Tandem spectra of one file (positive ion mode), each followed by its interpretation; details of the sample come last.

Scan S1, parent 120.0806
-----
Mz 120.0806; h 100; ann C8H10N+ (precursor)
Mz 103.0541; h 54; ann C8H7+ (NH3 lost)
Mz 74.0599; h 26
Mz 56.0494; h 26; ann C3H6N+ (C5H4 lost)
Mz 93.0696; h 11; ann C7H9+ (HCN lost)
Mz 102.0547; h 5
Mz 91.0539; h 5; ann C7H7+ (CH3N lost)
Mz 77.0383; h 3; ann C6H5+ (C2H5N lost)
Mz 57.0336; h 3
Mz 95.0488; h 2
-----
Ion formula C8H10N+; adduct and structure open. May be an in-source fragment. Eluted at 1056 s. Energy setting: 50.

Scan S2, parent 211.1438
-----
Mz 84.0806; h 100; ann C5H10N+
Mz 98.0600; h 48; ann C5H8NO+
Mz 70.0651; h 34; ann C4H8N+
Mz 111.0547; h 21; ann C5H7N2O+
Mz 72.0809; h 20; ann C4H10N+
Mz 211.1441; h 15; ann C11H19N2O2+ (precursor)
Mz 86.0970; h 13; ann C5H12N+
-----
Likely formula C11H18N2O2 ([M+H]+, ion C11H19N2O2+). Eluted at 1056 s. Energy setting: 50.
Structure candidates for C11H18N2O2 [M+H]+, most likely first: Cyclo(proline-leucine), CC(C)CC1NC(=O)C2CCCN2C1=O: 0.07 | CC(C)C1C(=O)N2CCCC2C(=O)N1C: 0.06 | other: 0.87

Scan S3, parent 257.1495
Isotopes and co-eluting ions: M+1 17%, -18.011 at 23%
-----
Mz 98.0965; h 100; ann C6H12N+
Mz 98.0599; h 31; ann C5H8NO+
Mz 70.0651; h 21; ann C4H8N+
Mz 84.0807; h 9; ann C5H10N+
Mz 126.0553; h 7; ann C6H8NO2+
Mz 94.8874; h 6
-----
Likely formula C12H20N2O4 ([M+H]+, ion C12H21N2O4+). Eluted at 1055 s. Energy setting: 50.
Structure candidates for C12H20N2O4 [M+H]+, most likely first: CCC(C)C(NC(=O)CN1CCCC1=O)C(=O)O: 0.10 | CC(C)CC(NC(=O)C1CCCN1C=O)C(=O)O (in silico): 0.06 | CCC(C)C(NC(=O)C1CCCN1C=O)C(=O)O (in silico): 0.05 | CC(C)CC(NC(=O)CN1CCCC1=O)C(=O)O: 0.03 | other: 0.76

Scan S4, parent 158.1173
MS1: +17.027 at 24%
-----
Mz 112.1118; h 100; ann C7H14N+ (CH2O2 lost)
Mz 158.1175; h 50; ann C8H16NO2+ (precursor)
Mz 70.0650; h 29; ann C4H8N+ (C4H8O2 lost)
Mz 56.0494; h 25; ann C3H6N+
Mz 69.0696; h 18; ann C5H9+ (C3H7NO2 lost)
Mz 44.0494; h 17; ann C2H6N+
Mz 110.0713; h 14
Mz 88.0738; h 14
-----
Likely formula C8H15NO2 ([M+H]+, ion C8H16NO2+). Class: Carboxylic acids and derivatives. Eluted at 1055 s. Energy setting: 50.
Structure candidates for C8H15NO2 [M+H]+, most likely first: 2-(ethenylamino)-4-methylpentanoic acid, C=CNC(CC(C)C)C(=O)O: 0.19 | 2-methyl-4-(2-methylpropyl)-1,3-oxazolidin-5-one, CC(C)CC1NC(C)OC1=O: 0.09 | 2-(pentylideneamino)propanoic acid, CCCCC=NC(C)C(=O)O: 0.06 | C=CNC(C(=O)O)C(C)CC (in silico): 0.05 | other: 0.61

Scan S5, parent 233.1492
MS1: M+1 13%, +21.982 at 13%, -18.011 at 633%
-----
Mz 74.0599; h 100; ann C3H8NO+
Mz 86.0966; h 73; ann C5H12N+
Mz 56.0495; h 34; ann C3H6N+
Mz 80.1006; h 19
-----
Likely formula C10H20N2O4 ([M+H]+, ion C10H21N2O4+). Eluted at 1056 s. Energy setting: 50.
Structure candidates for C10H20N2O4 [M+H]+, most likely first: Threonylleucine, CC(C)CC(NC(=O)C(N)C(C)O)C(=O)O: 0.11 | Thr-Ile, CCC(C)C(NC(=O)C(N)C(C)O)C(=O)O: 0.05 | other: 0.84

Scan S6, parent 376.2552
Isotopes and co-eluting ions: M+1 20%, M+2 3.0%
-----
Mz 84.0807; h 100; ann C5H10N+
Mz 129.1023; h 69; ann C6H13N2O+
Mz 74.0602; h 8; ann C3H8NO+
Mz 147.1131; h 7; ann C6H15N2O2+
Mz 130.0862; h 6; ann C6H12NO2+
Mz 84.0444; h 6; ann C4H6NO+
-----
Likely formula C16H33N5O5 ([M+H]+, ion C16H34N5O5+). Class: Polypeptides. Eluted at 1056 s. Energy setting: 50.
Structure candidates for C16H33N5O5 [M+H]+, most likely first: lysylthreonyllysine, CC(O)C(NC(=O)C(N)CCCCN)C(=O)NC(CCCCN)C(=O)O: 0.21 | threonyllysyllysine, CC(O)C(N)C(=O)NC(CCCCN)C(=O)NC(CCCCN)C(=O)O: 0.06 | other: 0.73

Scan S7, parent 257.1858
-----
Mz 98.0964; h 100; ann C6H12N+
Mz 98.0599; h 42; ann C5H8NO+
Mz 70.0651; h 26; ann C4H8N+
Mz 84.0809; h 20; ann C5H10N+
Mz 126.0547; h 10; ann C6H8NO2+
Mz 70.0517; h 8
Mz 180.2076; h 7
-----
Ion formula C13H25N2O3+; adduct and structure open. Eluted at 1054 s. Energy setting: 50.

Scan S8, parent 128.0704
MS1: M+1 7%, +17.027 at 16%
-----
Mz 82.0651; h 100; ann C5H8N+ (CH2O2 lost)
Mz 128.0703; h 28; ann C6H10NO2+ (precursor)
Mz 55.0543; h 25; ann C4H7+ (C2H3NO2 lost)
Mz 100.0757; h 19; ann C5H10NO+ (CO lost)
Mz 70.0652; h 8; ann C4H8N+ (C2H2O2 lost)
Mz 86.0601; h 7; ann C4H8NO+ (C2H2O lost)
Mz 105.0676; h 6
Mz 112.8815; h 6
Mz 80.9051; h 5
-----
Ion formula C6H10NO2+; adduct and structure open. Eluted at 1055 s. Energy setting: 50.

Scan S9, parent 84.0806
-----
Mz 84.0807; h 100; ann C5H10N+ (precursor)
Mz 56.0494; h 23; ann C3H6N+ (C2H4 lost)
Mz 55.0540; h 2; ann C4H7+ (CH3N lost)
-----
Ion formula C5H10N+; adduct and structure open. Eluted at 1055 s. Energy setting: 50.

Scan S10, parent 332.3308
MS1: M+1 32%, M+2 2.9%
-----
Mz 91.0542; h 100; ann C7H7+
Mz 58.0651; h 41; ann C3H8N+
Mz 332.3310; h 38; ann C23H42N+ (precursor)
Mz 240.2688; h 28; ann C16H34N+ (C7H8 lost)
-----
Ion formula C23H42N+; adduct and structure open. Eluted at 1054 s. Energy setting: 50.

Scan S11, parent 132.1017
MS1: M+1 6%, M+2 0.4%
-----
Mz 86.0964; h 100; ann C5H12N+ (CH2O2 lost)
Mz 44.0494; h 12; ann C2H6N+ (C4H8O2 lost)
Mz 57.0335; h 8
Mz 69.0698; h 5; ann C5H9+ (CH5NO2 lost)
Mz 86.0602; h 3
Mz 56.0494; h 3
Mz 132.1021; h 3; ann C6H14NO2+ (precursor)
-----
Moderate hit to Leucine, CC(C)CC(N)C(=O)O; C6H13NO2 as [M+H]+. The formula is firmer than the structure. Could also be Norleucine (CCCCC(N)C(=O)O). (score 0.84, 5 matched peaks). Eluted at 1055 s. Energy setting: 50.

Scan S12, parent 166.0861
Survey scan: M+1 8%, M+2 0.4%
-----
Mz 120.0807; h 100; ann C8H10N+ (CH2O2 lost)
Mz 103.0542; h 15; ann C8H7+ (CH5NO2 lost)
Mz 93.0700; h 3; ann C7H9+ (C2H3NO2 lost)
-----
[M+H]+, C9H11NO2, NC(Cc1ccccc1)C(=O)O, Phenylalanine [level 2]. Eluted at 1054 s. Energy setting: 50.

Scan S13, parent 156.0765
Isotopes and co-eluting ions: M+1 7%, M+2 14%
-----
Mz 110.0711; h 100; ann C5H8N3+ (CH2O2 lost)
Mz 83.0605; h 17; ann C4H7N2+ (C2H3NO2 lost)
Mz 95.0610; h 7; ann C5H7N2+ (CH3NO2 lost)
Mz 110.0963; h 7
Mz 156.0771; h 6; ann C6H10N3O2+ (precursor)
Mz 52.0484; h 5
Mz 110.9445; h 4
Mz 84.0809; h 4; ann C5H10N+ (CN2O2 lost)
-----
Ion formula C6H10N3O2+; adduct and structure open. Eluted at 1055 s. Energy setting: 50.

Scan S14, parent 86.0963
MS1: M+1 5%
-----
Mz 86.0963; h 100; ann C5H12N+ (precursor)
Mz 44.0494; h 44; ann C2H6N+ (C3H6 lost)
Mz 41.0385; h 16; ann C3H5+ (C2H7N lost)
Mz 43.0542; h 14; ann C3H7+ (C2H5N lost)
Mz 69.0698; h 13; ann C5H9+ (NH3 lost)
Mz 69.0334; h 2
Mz 57.0571; h 2
Mz 58.0652; h 2
-----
Ion formula C5H12N+; adduct and structure open. Eluted at 1054 s. Energy setting: 50.

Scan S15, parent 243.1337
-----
Mz 98.0964; h 100; ann C6H12N+
Mz 84.0805; h 52; ann C5H10N+
Mz 98.0601; h 29; ann C5H8NO+
Mz 226.2523; h 18
Mz 86.0963; h 15; ann C5H12N+
Mz 84.0443; h 13; ann C4H6NO+
-----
Ion formula C11H19N2O4+; adduct and structure open. Eluted at 1054 s. Energy setting: 50.

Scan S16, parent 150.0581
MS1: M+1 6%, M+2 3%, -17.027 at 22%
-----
Mz 56.0494; h 100; ann C3H6N+ (C2H6O2S lost)
Mz 61.0105; h 70; ann C2H5S+ (C3H7NO2 lost)
Mz 104.0528; h 38; ann C4H10NS+ (CH2O2 lost)
Mz 133.0320; h 18; ann C5H9O2S+ (NH3 lost)
Mz 102.0550; h 15; ann C4H8NO2+ (CH4S lost)
Mz 87.0263; h 10; ann C4H7S+ (CH5NO2 lost)
Mz 74.0236; h 8; ann C2H4NO2+ (C3H8S lost)
Mz 84.0447; h 5; ann C4H6NO+ (CH6OS lost)
Mz 150.0580; h 5; ann C5H12NO2S+ (precursor)
Mz 74.0601; h 5; ann C3H8NO+ (C2H4OS lost)
Mz 145.1601; h 4
-----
Level 2: Methionine | C5H11NO2S | [M+H]+ | CSCCC(N)C(=O)O. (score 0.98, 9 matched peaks). Eluted at 1055 s. Energy setting: 50.

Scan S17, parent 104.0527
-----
Mz 56.0494; h 100; ann C3H6N+ (CH4S lost)
Mz 61.0106; h 66; ann C2H5S+ (C2H5N lost)
Mz 58.0651; h 18; ann C3H8N+ (CH2S lost)
Mz 57.0335; h 8
Mz 87.0440; h 7
Mz 74.0598; h 6
Mz 69.0334; h 6
-----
Ion formula C4H10NS+; adduct and structure open. May be an in-source fragment. Eluted at 1055 s. Energy setting: 50.

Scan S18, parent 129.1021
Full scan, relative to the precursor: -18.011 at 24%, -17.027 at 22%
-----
Mz 84.0807; h 100; ann C5H10N+ (CH3NO lost)
Mz 129.1022; h 16; ann C6H13N2O+ (precursor)
Mz 84.0443; h 9; ann C4H6NO+ (C2H7N lost)
Mz 83.0682; h 7
Mz 56.0578; h 7
-----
Ion formula C6H13N2O+; adduct and structure open. May be an in-source fragment. Eluted at 1055 s. Energy setting: 50.

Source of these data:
Source: Escherichia coli
Mass spectrometer: Thermo Orbitrap Exploris 240
Strain: clinical isolate
Material: culture supernatant
Time: 0 h
Treatment: untreated growth control
Study: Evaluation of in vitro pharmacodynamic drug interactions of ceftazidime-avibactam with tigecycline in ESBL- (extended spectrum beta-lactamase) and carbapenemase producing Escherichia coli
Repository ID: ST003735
